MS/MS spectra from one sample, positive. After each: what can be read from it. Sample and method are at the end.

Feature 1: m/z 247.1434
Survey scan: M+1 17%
[115.0512] 0.09 C4H7N2O2+ (C10H12 lost)
[118.0658] 0.28 C8H8N+ (C6H11NO2 lost)
[142.0660] 0.05 C10H8N+ (C4H11NO2 lost)
[143.0738] 0.06
[144.0816] 0.24 C10H10N+ (C4H9NO2 lost)
[146.0607] 0.90 C9H8NO+ (C5H11NO lost)
[147.0636] 0.11
[170.0612] 0.06 C11H8NO+ (C3H11NO lost)
[188.0713] 1.00 C11H10NO2+ (C3H9N lost)
[189.0748] 0.15
Assignment: The ion is C14H19N2O2+. Class: Carboxylic acids and derivatives. Eluted at 7.3 min. Energy setting: 20.

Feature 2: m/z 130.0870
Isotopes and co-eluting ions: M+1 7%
[84.0442] 0.08 C4H6NO+ (C2H6O lost)
[84.0808] 1.00 C5H10N+ (CH2O2 lost)
[85.0840] 0.07
[130.0871] 0.23 C6H12NO2+ (precursor)
Assignment: C6H12NO2+; most likely C6H11NO2 as [M+H]+. No structure assigned. Class: Carboxylic acids and derivatives. Eluted at 8.0 min. Energy setting: 20.

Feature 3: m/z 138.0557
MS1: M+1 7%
[65.0384] 0.05 C5H5+ (C2H3NO2 lost)
[67.0539] 0.02 C5H7+ (C2HNO2 lost)
[78.0333] 0.05 C5H4N+ (C2H4O2 lost)
[92.0497] 0.20 C6H6N+ (CH2O2 lost)
[93.0567] 0.05
[94.0656] 0.26 C6H8N+ (CO2 lost)
[110.0606] 0.07 C6H8NO+ (CO lost)
[138.0561] 1.00 C7H8NO2+ (precursor)
Assignment: The ion is C7H8NO2+. Class: Pyridines and derivatives. Eluted at 8.5 min. Energy setting: 20.

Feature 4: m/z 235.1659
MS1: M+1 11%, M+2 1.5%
[118.0869] 1.00 C5H12NO2+ (C5H11NO2 lost)
[119.0902] 0.05
Assignment: The ion is C10H23N2O4+. Class: Carboxylic acids and derivatives. Eluted at 8.2 min. Energy setting: 20.

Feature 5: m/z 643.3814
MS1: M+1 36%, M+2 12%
[414.3010] 1.00 C26H40NO3+
[415.3039] 0.26
[432.3119] 0.52 C26H42NO4+
[433.3146] 0.21
[450.3224] 0.24 C26H44NO5+ (C6H11NO6 lost)
[451.3248] 0.09
[477.1538] 0.23
[608.3425] 0.08 C32H50NO10+ (H2O + NH3 lost)
[626.3541] 0.32 C32H52NO11+ (NH3 lost)
[627.3569] 0.13
[643.3817] 0.32 C32H55N2O11+ (precursor)
Assignment: C32H55N2O11+; most likely C32H51NO11 as [M+NH4]+. No structure assigned. Class: Steroids and steroid derivatives. Eluted at 6.5 min. Energy setting: 20.
Structure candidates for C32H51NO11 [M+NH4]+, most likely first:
- Glycochenodeoxycholic acid 3-glucuronide, CC(CCC(=O)NCC(=O)O)C1CCC2C3C(O)CC4CC(OC5OC(C(=O)O)C(O)C(O)C5O)CCC4(C)C3CCC12C (0.50)
- CC(CCC(=O)NCC(=O)O)C1CCC2C3CCC4CC(OC5OC(C(=O)O)C(O)C(O)C5O)CCC4(C)C3CC(O)C12C (in silico) (0.03)
- none of these (0.47)

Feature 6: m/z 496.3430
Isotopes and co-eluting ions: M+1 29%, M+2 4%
[86.0961] 0.04 C5H12N+
[104.1071] 0.62 C5H14NO+
[105.1101] 0.03
[184.0735] 0.69 C5H15NO4P+
[185.0765] 0.04
[478.3293] 0.05 C24H49NO6P+ (H2O lost)
[494.3247] 0.13
[496.3403] 1.00 C24H51NO7P+ (precursor)
Assignment: lysophosphatidylcholine; LPC 16:0; C24H50NO7P; [M+H]+. Eluted at 6.2 min. Energy setting: 20.

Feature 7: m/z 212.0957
[72.0816] 0.12 C4H10N+ (C3H8O4S lost)
[90.0912] 0.28 C4H12NO+ (C3H6O3S lost)
[123.0119] 0.22 C3H7O3S+ (C4H11NO lost)
[212.0949] 1.00 C7H18NO4S+ (precursor)
Assignment: The ion is C7H18NO4S+. Class: Organic sulfonic acids and derivatives. Eluted at 8.7 min. Energy setting: 20.
Structure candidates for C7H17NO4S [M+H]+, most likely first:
- C[N+](C)(CCO)CCCS(=O)(=O)[O-] (0.30)
- none of these (0.70)

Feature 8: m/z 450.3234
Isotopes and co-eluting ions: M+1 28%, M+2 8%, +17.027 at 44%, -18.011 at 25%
[76.0398] 0.08 C2H6NO2+
[158.0819] 0.07 C7H12NO3+
[321.2597] 0.06 C24H33+ (C2H11NO5 lost)
[337.2726] 0.08
[339.2687] 0.17 C24H35O+ (C2H9NO4 lost)
[414.2999] 1.00 C26H40NO3+ (2 H2O lost)
[415.3061] 0.31
[416.3058] 0.06
[432.3108] 0.22 C26H42NO4+ (H2O lost)
[433.3142] 0.10
Assignment: Glycoursodeoxycholic acid, C26H43NO5, [M+H]+, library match (level 2). SMILES CC(CCC(=O)NCC(=O)O)C1CCC2C3C(O)CC4CC(O)CCC4(C)C3CCC12C Alternative with the same formula: Glycohyodeoxycholic acid (CC(CCC(=O)NCC(=O)O)C1CCC2C3CC(O)C4CC(O)CCC4(C)C3CCC12C). Belongs to Lipids and lipid-like molecules / Steroids and steroid derivatives. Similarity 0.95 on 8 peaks. Eluted at 6.7 min. Energy setting: 20.

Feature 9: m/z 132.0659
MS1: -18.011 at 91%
[72.0450] 0.36 C3H6NO+ (C2H4O2 lost)
[73.0645] 1.00 C4H9O+ (CHNO2 lost)
[86.0602] 0.36 C4H8NO+ (CH2O2 lost)
[90.0553] 0.53 C3H8NO2+ (C2H2O lost)
Assignment: C5H10NO3+; most likely C5H9NO3 as [M+H]+. No structure assigned. Class: Carboxylic acids and derivatives. Eluted at 6.1 min. Energy setting: 20.
Structure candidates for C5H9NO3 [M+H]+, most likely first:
- N-Acetyl-beta-alanine, CC(=O)NCCC(=O)O (0.08)
- N-acetylalanine, CC(=O)NC(C)C(=O)O (0.04)
- none of these (0.88)

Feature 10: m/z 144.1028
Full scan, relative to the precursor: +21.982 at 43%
[84.0449] 0.33 C4H6NO+ (C3H8O lost)
[84.0804] 0.28 C5H10N+ (C2H4O2 lost)
[86.0601] 0.20 C4H8NO+ (C3H6O lost)
[100.1116] 0.26 C6H14N+ (CO2 lost)
[129.0659] 0.19
[142.0857] 0.17
[144.1032] 1.00 C7H14NO2+ (precursor)
Assignment: The ion is C7H14NO2+. Eluted at 7.7 min. Energy setting: 20.

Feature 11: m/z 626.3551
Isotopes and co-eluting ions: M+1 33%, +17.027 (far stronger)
[312.1303] 0.08 C11H22NO9+
[339.2688] 0.07 C24H35O+
[414.3003] 1.00 C26H40NO3+
[415.3038] 0.30
[416.3048] 0.07
[432.3117] 0.45 C26H42NO4+ (C6H10O7 lost)
[433.3198] 0.11 C23H45O7+ (C9H7NO4 lost)
[450.3216] 0.26 C26H44NO5+ (C6H8O6 lost)
[451.3227] 0.10
[626.3627] 0.10 C32H52NO11+ (precursor)
Assignment: C32H52NO11+; most likely C32H51NO11 as [M+H]+. No structure assigned. Class: Steroids and steroid derivatives. Eluted at 6.6 min. Energy setting: 20.
Structure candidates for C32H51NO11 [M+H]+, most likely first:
- CC(CCC(=O)NCC(=O)O)C1CCC2C3CCC4CC(OC5OC(C(=O)O)C(O)C(O)C5O)CCC4(C)C3CC(O)C12C (in silico) (0.17)
- Glycochenodeoxycholic acid 3-glucuronide, CC(CCC(=O)NCC(=O)O)C1CCC2C3C(O)CC4CC(OC5OC(C(=O)O)C(O)C(O)C5O)CCC4(C)C3CCC12C (0.15)
- none of these (0.68)

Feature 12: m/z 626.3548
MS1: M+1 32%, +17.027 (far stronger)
[414.3021] 1.00 C26H40NO3+
[415.3091] 0.24 C23H43O6+
[432.3107] 0.38 C26H42NO4+ (C6H10O7 lost)
[450.3226] 0.21 C26H44NO5+ (C6H8O6 lost)
Assignment: C32H52NO11+; most likely C32H51NO11 as [M+H]+. No structure assigned. Class: Steroids and steroid derivatives. Eluted at 6.5 min. Energy setting: 20.
Structure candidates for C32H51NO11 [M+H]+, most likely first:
- CC(CCC(=O)NCC(=O)O)C1CCC2C3CCC4CC(OC5OC(C(=O)O)C(O)C(O)C5O)CCC4(C)C3CC(O)C12C (in silico) (0.17)
- Glycochenodeoxycholic acid 3-glucuronide, CC(CCC(=O)NCC(=O)O)C1CCC2C3C(O)CC4CC(OC5OC(C(=O)O)C(O)C(O)C5O)CCC4(C)C3CCC12C (0.15)
- none of these (0.68)

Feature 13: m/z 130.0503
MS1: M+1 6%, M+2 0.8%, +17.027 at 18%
[84.0444] 1.00 C4H6NO+ (CH2O2 lost)
[85.0479] 0.05
[86.0966] 0.88
[130.0514] 0.09 C5H8NO3+ (precursor)
Assignment: The ion is C5H8NO3+. May be an in-source fragment. Eluted at 7.6 min. Energy setting: 20.

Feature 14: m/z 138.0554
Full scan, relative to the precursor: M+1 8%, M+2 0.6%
[65.0386] 0.05 C5H5+ (C2H3NO2 lost)
[67.0541] 0.03 C5H7+ (C2HNO2 lost)
[78.0337] 0.04 C5H4N+ (C2H4O2 lost)
[79.0415] 0.02
[92.0495] 0.20 C6H6N+ (CH2O2 lost)
[93.0569] 0.05
[94.0651] 0.26 C6H8N+ (CO2 lost)
[95.0685] 0.02
[96.0446] 0.03 C5H6NO+ (C2H2O lost)
[110.0607] 0.06 C6H8NO+ (CO lost)
[138.0556] 1.00 C7H8NO2+ (precursor)
Assignment: The ion is C7H8NO2+. Class: Pyridines and derivatives. Eluted at 8.6 min. Energy setting: 20.

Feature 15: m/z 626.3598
[339.2694] 0.07 C24H35O+
[414.3017] 1.00 C26H40NO3+
[415.3044] 0.25
[416.3109] 0.05
[432.3122] 0.37 C26H42NO4+ (C6H10O7 lost)
[433.3159] 0.12
[450.3209] 0.21 C26H44NO5+ (C6H8O6 lost)
[451.3247] 0.07
[624.2839] 0.04
[626.3558] 0.17 C32H52NO11+ (precursor)
Assignment: C32H52NO11+; most likely C32H51NO11 as [M+H]+. No structure assigned. Class: Steroids and steroid derivatives. Eluted at 6.9 min. Energy setting: 20.
Structure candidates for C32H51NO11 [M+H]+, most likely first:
- CC(CCC(=O)NCC(=O)O)C1CCC2C3CCC4CC(OC5OC(C(=O)O)C(O)C(O)C5O)CCC4(C)C3CC(O)C12C (in silico) (0.17)
- Glycochenodeoxycholic acid 3-glucuronide, CC(CCC(=O)NCC(=O)O)C1CCC2C3C(O)CC4CC(OC5OC(C(=O)O)C(O)C(O)C5O)CCC4(C)C3CCC12C (0.15)
- none of these (0.68)

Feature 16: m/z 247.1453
[72.0440] 0.15 C3H6NO+ (C11H13NO lost)
[73.0279] 0.13 C3H5O2+ (C11H14N2 lost)
[84.0434] 0.13 C4H6NO+ (C10H13NO lost)
[85.0282] 0.11 C4H5O2+ (C10H14N2 lost)
[97.0281] 0.58 C5H5O2+ (C9H14N2 lost)
[113.0354] 0.25 C4H5N2O2+ (C10H14 lost)
[115.0397] 0.15
[115.0506] 0.98 C4H7N2O2+ (C10H12 lost)
[118.0655] 0.31 C8H8N+ (C6H11NO2 lost)
[126.0557] 0.27 C6H8NO2+ (C8H11N lost)
[127.0510] 0.23 C5H7N2O2+ (C9H12 lost)
[133.0505] 0.16
[144.0815] 0.23 C10H10N+ (C4H9NO2 lost)
[146.0607] 1.00 C9H8NO+ (C5H11NO lost)
[157.0616] 0.17
[170.0593] 0.14 C11H8NO+ (C3H11NO lost)
[188.0708] 0.99 C11H10NO2+ (C3H9N lost)
[211.0710] 0.21
Assignment: The ion is C14H19N2O2+. Eluted at 7.1 min. Energy setting: 20.

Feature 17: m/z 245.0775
[82.0288] 0.28 C4H4NO+ (C5H9NO5 lost)
[84.0453] 0.23 C4H6NO+ (C5H7NO5 lost)
[96.0438] 0.24 C5H6NO+ (C4H7NO5 lost)
[125.0348] 1.00 C5H5N2O2+ (C4H8O4 lost)
[155.0455] 0.87 C6H7N2O3+ (C3H6O3 lost)
[163.0512] 0.32 C8H7N2O2+ (CH6O4 lost)
[167.0465] 0.25 C7H7N2O3+ (C2H6O3 lost)
[191.0464] 0.67 C9H7N2O3+ (3 H2O lost)
[209.0575] 0.49 C9H9N2O4+ (2 H2O lost)
Assignment: Formula C9H12N2O6, ion [M+H]+. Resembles Pseudouridine (OCC1OC(c2cnc(O)nc2O)C(O)C1O) but not peak for peak; possibly an isomer. Belongs to Nucleoside and nucleotide analogues. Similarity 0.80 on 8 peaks. Eluted at 8.2 min. Energy setting: 20.

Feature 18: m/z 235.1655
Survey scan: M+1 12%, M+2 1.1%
[118.0868] 1.00 C5H12NO2+ (C5H11NO2 lost)
[119.0900] 0.06
Assignment: The ion is C10H23N2O4+. Class: Carboxylic acids and derivatives. Eluted at 8.0 min. Energy setting: 20.

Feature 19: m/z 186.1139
[70.0654] 0.12 C4H8N+ (C5H8O3 lost)
[82.0646] 0.13 C5H8N+ (C4H8O3 lost)
[100.0754] 0.38 C5H10NO+ (C4H6O2 lost)
[128.0712] 1.00 C6H10NO2+ (C3H6O lost)
Assignment: C9H16NO3+; most likely C9H15NO3 as [M+H]+. No structure assigned. Class: Carboxylic acids and derivatives. Eluted at 6.7 min. Energy setting: 20.
Structure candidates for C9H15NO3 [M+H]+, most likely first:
- CC(=O)CCN1CCCC1C(=O)O (in silico) (0.18)
- none of these (0.82)

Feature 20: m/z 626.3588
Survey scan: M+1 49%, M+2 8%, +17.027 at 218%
[339.2700] 0.08 C24H35O+
[414.3003] 1.00 C26H40NO3+
[415.3042] 0.37
[416.3069] 0.07
[432.3104] 0.42 C26H42NO4+ (C6H10O7 lost)
[433.3139] 0.15
[450.3212] 0.30 C26H44NO5+ (C6H8O6 lost)
[451.3256] 0.07
[624.2852] 0.07
[626.3542] 0.18 C32H52NO11+ (precursor)
Assignment: C32H52NO11+; most likely C32H51NO11 as [M+H]+. No structure assigned. Class: Steroids and steroid derivatives. Eluted at 6.9 min. Energy setting: 20.
Structure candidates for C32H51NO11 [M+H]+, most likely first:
- CC(CCC(=O)NCC(=O)O)C1CCC2C3CCC4CC(OC5OC(C(=O)O)C(O)C(O)C5O)CCC4(C)C3CC(O)C12C (in silico) (0.17)
- Glycochenodeoxycholic acid 3-glucuronide, CC(CCC(=O)NCC(=O)O)C1CCC2C3C(O)CC4CC(OC5OC(C(=O)O)C(O)C(O)C5O)CCC4(C)C3CCC12C (0.15)
- none of these (0.68)

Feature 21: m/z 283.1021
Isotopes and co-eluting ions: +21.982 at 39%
[112.0509] 0.31 C4H6N3O+ (C7H9NO4 lost)
[151.0622] 1.00 C6H7N4O+ (C5H8O4 lost)
[152.0643] 0.06
[154.0618] 0.36 C6H8N3O2+ (C5H7NO3 lost)
Assignment: C11H15N4O5+; most likely C11H14N4O5 as [M+H]+. No structure assigned. Eluted at 6.3 min. Energy setting: 20.
Structure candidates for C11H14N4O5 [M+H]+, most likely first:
- 6-O-methylinosine, COc1ncnc2c1ncn2C1OC(CO)C(O)C1O (0.10)
- 1-Methylinosine, Cn1cnc2c(ncn2C2OC(CO)C(O)C2O)c1=O (0.09)
- none of these (0.81)

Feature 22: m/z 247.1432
[97.0286] 0.44 C5H5O2+ (C9H14N2 lost)
[113.0349] 1.00 C4H5N2O2+ (C10H14 lost)
[114.0659] 0.16
[115.0397] 0.25
[115.0509] 0.75 C4H7N2O2+ (C10H12 lost)
[126.0557] 0.22 C6H8NO2+ (C8H11N lost)
[133.0508] 0.19
[146.0607] 0.77 C9H8NO+ (C5H11NO lost)
[188.0711] 0.68 C11H10NO2+ (C3H9N lost)
[189.0753] 0.19
[211.0717] 0.17
Assignment: The ion is C14H19N2O2+. Eluted at 7.1 min. Energy setting: 20.

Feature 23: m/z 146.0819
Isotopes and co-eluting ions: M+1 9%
[82.0657] 0.49 C5H8N+ (CH2O2 + H2O lost)
[84.0814] 0.12 C5H10N+ (CH2O3 lost)
[100.0756] 1.00 C5H10NO+ (CH2O2 lost)
[144.1027] 0.67
[146.0824] 0.40 C6H12NO3+ (precursor)
Assignment: C6H12NO3+; most likely C6H11NO3 as [M+H]+. No structure assigned. Class: Carboxylic acids and derivatives. Eluted at 8.7 min. Energy setting: 20.
Structure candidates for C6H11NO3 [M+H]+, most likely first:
- O=C(O)C1CCC(O)CN1 (0.11)
- CN1CC(O)CC1C(=O)O (0.10)
- O=C(O)C1CC(O)CCN1 (0.03)
- none of these (0.76)

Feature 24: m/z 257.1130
[108.0447] 0.44 C6H6NO+ (C5H11NO4 lost)
[125.0719] 0.54 C6H9N2O+ (C5H8O4 lost)
[240.0842] 0.22
[257.1129] 1.00 C11H17N2O5+ (precursor)
Assignment: C11H17N2O5+; most likely C11H16N2O5 as [M+H]+. No structure assigned. Class: Organooxygen compounds. Eluted at 6.6 min. Energy setting: 20.
Structure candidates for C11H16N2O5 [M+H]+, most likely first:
- 1-(beta-Ribofuranosyl)-1,4-dihydronicotinamide, NC(=O)C1=CN(C2OC(CO)C(O)C2O)C=CC1 (0.47)
- O=C(NC1OC(CO)C(O)C1O)C1C=CC=NC1 (0.03)
- none of these (0.50)

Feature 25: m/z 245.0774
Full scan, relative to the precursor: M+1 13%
[68.0496] 0.12
[82.0282] 0.60 C4H4NO+ (C5H9NO5 lost)
[92.0495] 0.16 C6H6N+ (C3H7NO6 lost)
[96.0445] 0.20 C5H6NO+ (C4H7NO5 lost)
[100.0395] 0.15 C4H6NO2+ (C5H7NO4 lost)
[108.0448] 0.12 C6H6NO+ (C3H7NO5 lost)
[120.0455] 0.17 C7H6NO+ (C2H7NO5 lost)
[125.0349] 1.00 C5H5N2O2+ (C4H8O4 lost)
[148.0405] 0.17 C8H6NO2+ (CH7NO4 lost)
[151.0528] 0.12
[155.0461] 0.89 C6H7N2O3+ (C3H6O3 lost)
[163.0497] 0.37 C8H7N2O2+ (CH6O4 lost)
[167.0460] 0.35 C7H7N2O3+ (C2H6O3 lost)
[179.0456] 0.41 C8H7N2O3+ (CH6O3 lost)
[191.0467] 0.43 C9H7N2O3+ (3 H2O lost)
[209.0566] 0.79 C9H9N2O4+ (2 H2O lost)
Assignment: Pseudouridine, C9H12N2O6, [M+H]+, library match (level 2). SMILES OCC1OC(c2cnc(O)nc2O)C(O)C1O. Class: Nucleoside and nucleotide analogues. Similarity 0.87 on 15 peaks. Eluted at 8.2 min. Energy setting: 20.

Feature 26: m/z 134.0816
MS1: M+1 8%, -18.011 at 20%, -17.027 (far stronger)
[69.0336] 1.00 C4H5O+ (CH7NO2 lost)
[70.0365] 0.06
[71.0490] 0.09 C4H7O+ (CH5NO2 lost)
[72.0441] 0.09 C3H6NO+ (C2H6O2 lost)
[73.0645] 0.09 C4H9O+ (CH3NO2 lost)
[81.0342] 0.05 C5H5O+ (2 H2O + NH3 lost)
[90.0548] 0.10 C3H8NO2+ (C2H4O lost)
[99.0442] 0.24 C5H7O2+ (H2O + NH3 lost)
[117.0554] 0.99 C5H9O3+ (NH3 lost)
[118.0585] 0.06
Assignment: Ion formula probably C5H12NO3+. Eluted at 6.3 min. Energy setting: 20.

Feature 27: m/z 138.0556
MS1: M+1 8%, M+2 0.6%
[65.0388] 0.05 C5H5+ (C2H3NO2 lost)
[67.0541] 0.02 C5H7+ (C2HNO2 lost)
[78.0336] 0.04 C5H4N+ (C2H4O2 lost)
[79.0414] 0.03
[92.0496] 0.18 C6H6N+ (CH2O2 lost)
[93.0563] 0.04
[94.0652] 0.22 C6H8N+ (CO2 lost)
[95.0689] 0.02
[96.0448] 0.02 C5H6NO+ (C2H2O lost)
[110.0607] 0.06 C6H8NO+ (CO lost)
[138.0560] 1.00 C7H8NO2+ (precursor)
Assignment: The ion is C7H8NO2+. Class: Pyridines and derivatives. Eluted at 8.6 min. Energy setting: 20.

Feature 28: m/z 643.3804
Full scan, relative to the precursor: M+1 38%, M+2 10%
[414.3013] 1.00 C26H40NO3+
[415.3041] 0.30
[416.3103] 0.05
[432.3117] 0.71 C26H42NO4+
[433.3178] 0.20
[450.3231] 0.31 C26H44NO5+ (C6H11NO6 lost)
[451.3295] 0.11
[477.1541] 0.06
[590.3301] 0.10 C32H48NO9+ (2 H2O + NH3 lost)
[608.3477] 0.14 C32H50NO10+ (H2O + NH3 lost)
[609.3477] 0.08
[626.3566] 0.36 C32H52NO11+ (NH3 lost)
[627.3602] 0.13
[628.3661] 0.04
[643.3832] 0.41 C32H55N2O11+ (precursor)
Assignment: C32H55N2O11+; most likely C32H51NO11 as [M+NH4]+. No structure assigned. Class: Steroids and steroid derivatives. Eluted at 6.5 min. Energy setting: 20.
Structure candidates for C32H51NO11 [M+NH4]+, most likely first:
- Glycochenodeoxycholic acid 3-glucuronide, CC(CCC(=O)NCC(=O)O)C1CCC2C3C(O)CC4CC(OC5OC(C(=O)O)C(O)C(O)C5O)CCC4(C)C3CCC12C (0.50)
- CC(CCC(=O)NCC(=O)O)C1CCC2C3CCC4CC(OC5OC(C(=O)O)C(O)C(O)C5O)CCC4(C)C3CC(O)C12C (in silico) (0.03)
- none of these (0.47)

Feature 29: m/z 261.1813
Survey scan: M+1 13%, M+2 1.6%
[118.0870] 0.29 C5H12NO2+ (C7H13NO2 lost)
[144.1028] 1.00 C7H14NO2+ (C5H11NO2 lost)
[145.1062] 0.08
Assignment: The ion is C12H25N2O4+. Eluted at 8.0 min. Energy setting: 20.

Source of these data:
Organism or sample type: Homo sapiens
Mass spectrometer: Bruker Impact II QqTOF
Material: serum
Clinical group: decompensated NAFLD-related cirrhosis
Method: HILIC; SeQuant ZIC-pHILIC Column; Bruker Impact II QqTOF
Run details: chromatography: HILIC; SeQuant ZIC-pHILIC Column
Title: Cirrhosis-related metabolomics study
Repository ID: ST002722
